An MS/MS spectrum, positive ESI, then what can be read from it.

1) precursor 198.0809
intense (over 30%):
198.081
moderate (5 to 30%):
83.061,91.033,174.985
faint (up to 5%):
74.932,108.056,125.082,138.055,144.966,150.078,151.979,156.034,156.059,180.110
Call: The ion is C7H12N5S+. Likely class: Triazines. Estimated probability 0.96. Observed at 465 s.
Annotated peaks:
198.081 C7H12N5S+ (precursor)
156.059 C6H10N3S+ (loss of CH2N2)
150.078 C6H8N5+ (loss of CH4S)
125.082 C5H9N4+ (loss of C2H3NS)
108.056 C5H6N3+ (loss of C2H6N2S)
91.033 C2H7N2S+ (loss of C5H5N3)
83.061 C4H7N2+ (loss of C3H5N3S)

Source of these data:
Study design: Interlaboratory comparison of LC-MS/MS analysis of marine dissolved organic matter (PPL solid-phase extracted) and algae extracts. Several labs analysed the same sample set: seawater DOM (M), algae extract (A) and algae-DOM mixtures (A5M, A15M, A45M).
This injection: run type: blank; method: laboratory 7
Study: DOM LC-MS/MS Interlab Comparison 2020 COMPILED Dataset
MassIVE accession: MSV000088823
